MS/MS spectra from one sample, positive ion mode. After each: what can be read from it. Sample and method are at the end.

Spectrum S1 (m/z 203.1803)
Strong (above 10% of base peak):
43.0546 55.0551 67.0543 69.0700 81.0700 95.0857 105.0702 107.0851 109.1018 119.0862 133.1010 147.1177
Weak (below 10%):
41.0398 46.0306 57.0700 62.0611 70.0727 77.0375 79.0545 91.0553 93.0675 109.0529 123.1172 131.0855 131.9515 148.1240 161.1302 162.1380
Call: Composition C15H23+; not identified further. Retention 7.3 min.
Peak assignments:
43.0546 C3H7+
55.0551 C4H7+
57.0700 C4H9+
67.0543 C5H7+
69.0700 C5H9+
81.0700 C6H9+
91.0553 C7H7+
95.0857 C7H11+
105.0702 C8H9+ (loss of C7H14)
107.0851 C8H11+ (loss of C7H12)
109.1018 C8H13+ (loss of C7H10)
119.0862 C9H11+ (loss of C6H12)
123.1172 C9H15+ (loss of C6H8)
131.0855 C10H11+ (loss of C5H12)
133.1010 C10H13+ (loss of C5H10)
147.1177 C11H15+ (loss of C4H8)

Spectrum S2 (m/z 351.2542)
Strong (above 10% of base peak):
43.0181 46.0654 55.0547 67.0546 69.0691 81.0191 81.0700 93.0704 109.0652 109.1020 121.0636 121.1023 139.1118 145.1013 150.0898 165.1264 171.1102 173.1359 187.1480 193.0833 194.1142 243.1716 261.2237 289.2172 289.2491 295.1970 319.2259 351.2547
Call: Composition C21H35O4+; not identified further. Retention 7.7 min.
Peak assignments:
43.0181 C2H3O+
55.0547 C4H7+
67.0546 C5H7+
69.0691 C5H9+
81.0191 CH5O4+
81.0700 C6H9+
93.0704 C7H9+
109.0652 C7H9O+
109.1020 C8H13+
121.1023 C9H13+
139.1118 C9H15O+
145.1013 C11H13+
187.1480 C14H19+
289.2172 C19H29O2+ (loss of C2H6O2)
319.2259 C20H31O3+ (loss of CH4O)
351.2547 precursor

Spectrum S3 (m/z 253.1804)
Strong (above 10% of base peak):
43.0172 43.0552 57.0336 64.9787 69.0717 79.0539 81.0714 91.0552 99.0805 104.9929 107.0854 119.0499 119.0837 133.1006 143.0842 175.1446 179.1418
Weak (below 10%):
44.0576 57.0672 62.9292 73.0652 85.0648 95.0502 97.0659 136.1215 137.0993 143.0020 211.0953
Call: Composition C15H25O3+; not identified further. Retention 4.8 min.
Peak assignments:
43.0172 C2H3O+
43.0552 C3H7+
57.0336 C3H5O+
73.0652 C4H9O+
79.0539 C6H7+
85.0648 C5H9O+
91.0552 C7H7+
95.0502 C6H7O+
97.0659 C6H9O+
99.0805 C6H11O+
107.0854 C8H11+
119.0499 C8H7O+
133.1006 C10H13+

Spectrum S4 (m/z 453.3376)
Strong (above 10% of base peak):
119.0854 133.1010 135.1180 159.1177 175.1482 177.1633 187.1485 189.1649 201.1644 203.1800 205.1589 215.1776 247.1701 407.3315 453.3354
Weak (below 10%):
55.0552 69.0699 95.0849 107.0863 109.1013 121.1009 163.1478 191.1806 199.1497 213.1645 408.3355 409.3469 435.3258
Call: Composition C30H45O3+; not identified further. Retention 6.9 min.
Peak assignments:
55.0552 C4H7+
69.0699 C5H9+
95.0849 C7H11+
107.0863 C8H11+
109.1013 C8H13+
119.0854 C9H11+
121.1009 C9H13+
133.1010 C10H13+
135.1180 C10H15+
159.1177 C12H15+
163.1478 C12H19+
175.1482 C13H19+
177.1633 C13H21+
187.1485 C14H19+
189.1649 C14H21+
191.1806 C14H23+
199.1497 C15H19+
201.1644 C15H21+
203.1800 C15H23+
205.1589 C14H21O+
213.1645 C16H21+
247.1701 C16H23O2+
407.3315 C29H43O+ (loss of CH2O2)
409.3469 C29H45O+ (loss of CO2)
435.3258 C30H43O2+ (loss of H2O)
453.3354 precursor

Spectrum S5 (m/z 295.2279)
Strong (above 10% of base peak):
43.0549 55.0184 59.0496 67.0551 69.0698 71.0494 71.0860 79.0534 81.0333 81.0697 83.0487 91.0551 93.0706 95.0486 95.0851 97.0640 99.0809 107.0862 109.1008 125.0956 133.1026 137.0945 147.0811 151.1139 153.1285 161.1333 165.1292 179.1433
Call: Composition C18H31O3+; not identified further. Retention 7.4 min.
Peak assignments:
43.0549 C3H7+
55.0184 C3H3O+
59.0496 C3H7O+
67.0551 C5H7+
69.0698 C5H9+
71.0494 C4H7O+
71.0860 C5H11+
79.0534 C6H7+
81.0333 C5H5O+
81.0697 C6H9+
83.0487 C5H7O+
91.0551 C7H7+
93.0706 C7H9+
95.0486 C6H7O+
95.0851 C7H11+
99.0809 C6H11O+
107.0862 C8H11+
109.1008 C8H13+
125.0956 C8H13O+
147.0811 C10H11O+
153.1285 C10H17O+
161.1333 C12H17+
179.1433 C12H19O+

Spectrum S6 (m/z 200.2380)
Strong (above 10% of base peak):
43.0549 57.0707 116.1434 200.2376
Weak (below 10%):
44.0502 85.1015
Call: Composition C13H30N+; not identified further. Retention 8.0 min.
Peak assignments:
43.0549 C3H7+
44.0502 C2H6N+
57.0707 C4H9+
85.1015 C6H13+
116.1434 C7H18N+ (loss of C6H12)
200.2376 precursor

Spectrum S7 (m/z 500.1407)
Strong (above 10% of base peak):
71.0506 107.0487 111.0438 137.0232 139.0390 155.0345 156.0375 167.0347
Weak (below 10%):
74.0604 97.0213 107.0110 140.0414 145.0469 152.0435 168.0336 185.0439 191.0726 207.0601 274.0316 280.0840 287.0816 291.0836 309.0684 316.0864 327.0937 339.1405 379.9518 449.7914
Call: Likely formula C21H22O13 ([M+NH4]+, ion C21H26NO13+). Retention 3.3 min.
Peak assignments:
107.0487 C7H7O+
111.0438 C6H7O2+
137.0232 C7H5O3+
139.0390 C7H7O3+
155.0345 C7H7O4+
167.0347 C8H7O4+
185.0439 C8H9O5+
280.0840 C13H14NO6+
309.0684 C7H17O13+
327.0937 C11H19O11+
Possible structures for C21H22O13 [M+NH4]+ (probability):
O=C(O)Cc1c(O)cc(OC2OC(CO)C(O)C(O)C2O)cc1OC(=O)c1ccc(O)c(O)c1, p=0.10
O=C(O)Cc1c(O)cc(O)cc1OC1OC(COC(=O)c2ccc(O)c(O)c2)C(O)C(O)C1O (in silico), p=0.04
none of these, p=0.86

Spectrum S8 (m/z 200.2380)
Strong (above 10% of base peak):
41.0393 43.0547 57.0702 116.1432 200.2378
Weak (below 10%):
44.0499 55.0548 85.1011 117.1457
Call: Composition C13H30N+; not identified further. Retention 7.8 min.
Peak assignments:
41.0393 C3H5+
43.0547 C3H7+
44.0499 C2H6N+
55.0548 C4H7+
57.0702 C4H9+
85.1011 C6H13+
116.1432 C7H18N+ (loss of C6H12)
200.2378 precursor

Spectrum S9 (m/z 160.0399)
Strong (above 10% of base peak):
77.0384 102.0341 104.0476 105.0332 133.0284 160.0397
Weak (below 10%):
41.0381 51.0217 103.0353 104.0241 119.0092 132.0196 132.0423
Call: Ion formula probably C9H6NO2+. Retention 5.9 min.
Peak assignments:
77.0384 C6H5+ (loss of C3HNO2)
102.0341 C7H4N+ (loss of C2H2O2)
105.0332 C7H5O+ (loss of C2HNO)
133.0284 C8H5O2+ (loss of HCN)
160.0397 precursor

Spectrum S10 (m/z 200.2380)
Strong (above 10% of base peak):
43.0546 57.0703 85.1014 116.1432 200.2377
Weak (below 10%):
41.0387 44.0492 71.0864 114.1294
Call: Composition C13H30N+; not identified further. Likely class: Organonitrogen compounds. Retention 7.8 min.
Peak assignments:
41.0387 C3H5+
43.0546 C3H7+
57.0703 C4H9+
85.1014 C6H13+
116.1432 C7H18N+ (loss of C6H12)
200.2377 precursor

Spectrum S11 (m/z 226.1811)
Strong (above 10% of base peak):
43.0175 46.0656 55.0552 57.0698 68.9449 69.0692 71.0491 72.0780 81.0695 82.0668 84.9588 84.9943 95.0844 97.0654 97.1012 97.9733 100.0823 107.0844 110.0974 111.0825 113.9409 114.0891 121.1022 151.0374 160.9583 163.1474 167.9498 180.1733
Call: Composition C13H24NO2+; not identified further. Retention 5.9 min.
Peak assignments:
43.0175 C2H3O+
55.0552 C4H7+
57.0698 C4H9+
69.0692 C5H9+
71.0491 C4H7O+
81.0695 C6H9+
97.0654 C6H9O+
97.1012 C7H13+
121.1022 C9H13+

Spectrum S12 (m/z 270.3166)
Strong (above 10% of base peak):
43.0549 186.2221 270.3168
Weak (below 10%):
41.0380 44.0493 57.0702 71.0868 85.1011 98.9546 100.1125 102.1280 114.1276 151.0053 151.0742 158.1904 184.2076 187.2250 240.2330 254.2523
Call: Composition C18H40N+; not identified further. Retention 8.3 min.
Peak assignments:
43.0549 C3H7+
57.0702 C4H9+
85.1011 C6H13+
102.1280 C6H16N+
114.1276 C7H16N+
158.1904 C10H24N+
186.2221 C12H28N+ (loss of C6H12)
270.3168 precursor

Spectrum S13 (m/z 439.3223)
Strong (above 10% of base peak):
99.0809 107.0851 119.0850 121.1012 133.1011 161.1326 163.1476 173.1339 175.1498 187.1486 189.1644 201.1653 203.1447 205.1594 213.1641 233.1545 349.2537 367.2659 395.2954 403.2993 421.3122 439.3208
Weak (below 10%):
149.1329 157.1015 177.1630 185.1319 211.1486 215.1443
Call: Composition C29H43O3+; not identified further. Retention 6.9 min.
Peak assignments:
99.0809 C6H11O+
107.0851 C8H11+
119.0850 C9H11+
121.1012 C9H13+
133.1011 C10H13+
149.1329 C11H17+
157.1015 C12H13+
161.1326 C12H17+
163.1476 C12H19+
173.1339 C13H17+
185.1319 C14H17+
187.1486 C14H19+
189.1644 C14H21+
201.1653 C15H21+
203.1447 C14H19O+
205.1594 C14H21O+
211.1486 C16H19+
213.1641 C16H21+
215.1443 C15H19O+
233.1545 C15H21O2+
349.2537 C25H33O+ (loss of C4H10O2)
367.2659 C25H35O2+ (loss of C4H8O)
395.2954 C27H39O2+ (loss of C2H4O)
403.2993 C29H39O+ (loss of 2 H2O)
421.3122 C29H41O2+ (loss of H2O)
439.3208 precursor

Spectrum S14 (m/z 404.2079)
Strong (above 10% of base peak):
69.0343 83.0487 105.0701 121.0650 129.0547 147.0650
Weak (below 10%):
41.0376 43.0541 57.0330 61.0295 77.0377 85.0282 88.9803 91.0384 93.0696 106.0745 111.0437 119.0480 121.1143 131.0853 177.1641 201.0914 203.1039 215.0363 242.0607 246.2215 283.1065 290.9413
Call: Likely formula C22H26O6 ([M+NH4]+, ion C22H30NO6+). Retention 6.1 min.
Peak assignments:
43.0541 C3H7+
57.0330 C3H5O+
69.0343 C4H5O+
83.0487 C5H7O+
85.0282 C4H5O2+
91.0384 C3H7O3+
93.0696 C7H9+
105.0701 C8H9+
111.0437 C6H7O2+
121.0650 C8H9O+
129.0547 C6H9O3+
147.0650 C6H11O4+
177.1641 C13H21+
Possible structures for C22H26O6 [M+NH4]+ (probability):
Cc1ccc(C2OC3COC(c4ccc(C)cc4)OC3C(C(O)CO)O2)cc1, p=0.28
Cc1ccc(C2OCC(C(O)C(O)C3COC(c4ccc(C)cc4)O3)O2)cc1, p=0.09
Cc1ccccc1C1OC2COC(c3ccccc3C)OC2C(C(O)CO)O1, p=0.04
Cc1ccc(C2OCC(C3OC(c4ccc(C)cc4)OC3C(O)CO)O2)cc1, p=0.03
none of these, p=0.56

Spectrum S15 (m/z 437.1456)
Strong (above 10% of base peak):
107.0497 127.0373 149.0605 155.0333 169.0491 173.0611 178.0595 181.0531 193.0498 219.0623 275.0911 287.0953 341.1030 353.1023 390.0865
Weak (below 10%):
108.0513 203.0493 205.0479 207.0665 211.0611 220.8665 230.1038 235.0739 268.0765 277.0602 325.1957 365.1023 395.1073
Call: Formula C21H24O10, ion [M+H]+. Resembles Phloridzin (O1C(CO)C(O)C(O)C(O)C1Oc1cc(O)cc(O)c1C(=O)CCc1ccc(O)cc1) but not peak for peak; possibly an isomer. Retention 4.3 min.
Peak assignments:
107.0497 C7H7O+
149.0605 C9H9O2+
169.0491 C8H9O4+
173.0611 C11H9O2+
193.0498 C10H9O4+
211.0611 C10H11O5+
275.0911 C15H15O5+
341.1030 C19H17O6+ (loss of C2H8O4)
353.1023 C20H17O6+ (loss of CH8O4)
365.1023 C21H17O6+ (loss of H8O4)

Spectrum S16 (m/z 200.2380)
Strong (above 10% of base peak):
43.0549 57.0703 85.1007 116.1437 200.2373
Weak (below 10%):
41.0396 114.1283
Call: Composition C13H30N+; not identified further. Retention 8.2 min.
Peak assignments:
41.0396 C3H5+
43.0549 C3H7+
57.0703 C4H9+
85.1007 C6H13+
114.1283 C7H16N+ (loss of C6H14)
116.1437 C7H18N+ (loss of C6H12)
200.2373 precursor

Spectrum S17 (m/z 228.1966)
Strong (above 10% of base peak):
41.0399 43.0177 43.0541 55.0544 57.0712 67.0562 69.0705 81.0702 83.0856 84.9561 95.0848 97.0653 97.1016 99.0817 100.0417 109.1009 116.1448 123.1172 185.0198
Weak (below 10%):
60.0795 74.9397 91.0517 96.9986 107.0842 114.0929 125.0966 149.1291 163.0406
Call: Composition C13H26NO2+; not identified further. Retention 6.0 min.
Peak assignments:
43.0177 C2H3O+
43.0541 C3H7+
55.0544 C4H7+
69.0705 C5H9+
81.0702 C6H9+
83.0856 C6H11+
95.0848 C7H11+
97.0653 C6H9O+
97.1016 C7H13+
109.1009 C8H13+
123.1172 C9H15+
125.0966 C8H13O+

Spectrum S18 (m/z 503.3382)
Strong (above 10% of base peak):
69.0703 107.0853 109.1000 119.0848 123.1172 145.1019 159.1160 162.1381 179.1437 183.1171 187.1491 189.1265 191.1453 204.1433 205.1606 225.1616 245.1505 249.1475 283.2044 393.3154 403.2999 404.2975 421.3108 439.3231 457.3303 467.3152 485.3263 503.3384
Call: Composition C30H47O6+; not identified further. Retention 6.6 min.
Peak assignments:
69.0703 C5H9+
107.0853 C8H11+
119.0848 C9H11+
123.1172 C9H15+
145.1019 C11H13+
179.1437 C12H19O+
183.1171 C14H15+
187.1491 C14H19+
249.1475 C15H21O3+
393.3154 C28H41O+
403.2999 C29H39O+
421.3108 C29H41O2+ (loss of CH6O4)
439.3231 C29H43O3+ (loss of CH2O2 + H2O)
457.3303 C29H45O4+ (loss of CH2O2)
467.3152 C30H43O4+ (loss of 2 H2O)
485.3263 C30H45O5+ (loss of H2O)
503.3384 precursor

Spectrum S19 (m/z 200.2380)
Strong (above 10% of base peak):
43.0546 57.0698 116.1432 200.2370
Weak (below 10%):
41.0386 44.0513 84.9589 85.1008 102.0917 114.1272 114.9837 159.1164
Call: Composition C13H30N+; not identified further. Retention 7.6 min.
Peak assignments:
41.0386 C3H5+
43.0546 C3H7+
57.0698 C4H9+
85.1008 C6H13+
116.1432 C7H18N+ (loss of C6H12)
200.2370 precursor

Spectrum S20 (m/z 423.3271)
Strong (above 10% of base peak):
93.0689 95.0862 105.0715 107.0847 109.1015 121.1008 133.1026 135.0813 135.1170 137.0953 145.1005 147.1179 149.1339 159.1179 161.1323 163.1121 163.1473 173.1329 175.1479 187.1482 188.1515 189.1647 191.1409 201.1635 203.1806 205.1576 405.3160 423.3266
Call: Composition C29H43O2+; not identified further. Retention 7.1 min.
Peak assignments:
95.0862 C7H11+
109.1015 C8H13+
121.1008 C9H13+
135.0813 C9H11O+
135.1170 C10H15+
145.1005 C11H13+
147.1179 C11H15+
159.1179 C12H15+
161.1323 C12H17+
163.1121 C11H15O+
173.1329 C13H17+
175.1479 C13H19+
187.1482 C14H19+
189.1647 C14H21+
201.1635 C15H21+
203.1806 C15H23+
405.3160 C29H41O+ (loss of H2O)
423.3266 precursor

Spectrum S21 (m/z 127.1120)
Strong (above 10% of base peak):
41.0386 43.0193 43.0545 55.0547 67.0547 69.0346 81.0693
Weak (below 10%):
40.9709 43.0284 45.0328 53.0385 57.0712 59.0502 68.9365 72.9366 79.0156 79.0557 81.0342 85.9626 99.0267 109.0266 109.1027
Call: Composition C8H15O+; not identified further. Retention 4.2 min.
Peak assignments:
41.0386 C3H5+ (loss of C5H10O)
43.0545 C3H7+ (loss of C5H8O)
45.0328 C2H5O+ (loss of C6H10)
53.0385 C4H5+ (loss of C4H10O)
55.0547 C4H7+ (loss of C4H8O)
59.0502 C3H7O+ (loss of C5H8)
67.0547 C5H7+ (loss of C3H8O)
69.0346 C4H5O+ (loss of C4H10)
81.0693 C6H9+ (loss of C2H6O)

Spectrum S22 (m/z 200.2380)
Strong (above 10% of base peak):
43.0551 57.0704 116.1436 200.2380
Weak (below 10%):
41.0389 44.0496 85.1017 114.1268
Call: Composition C13H30N+; not identified further. Retention 8.2 min.
Peak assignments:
41.0389 C3H5+
43.0551 C3H7+
57.0704 C4H9+
116.1436 C7H18N+ (loss of C6H12)
200.2380 precursor

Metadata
Run details: method: positive ESI, C18, iterative data-dependent MS/MS, collision energy 20 eV; run type: pooled QC
Dataset: Apple Fruit Methanolic Extraction of Metabolites - Data Dependent LC-MSMS
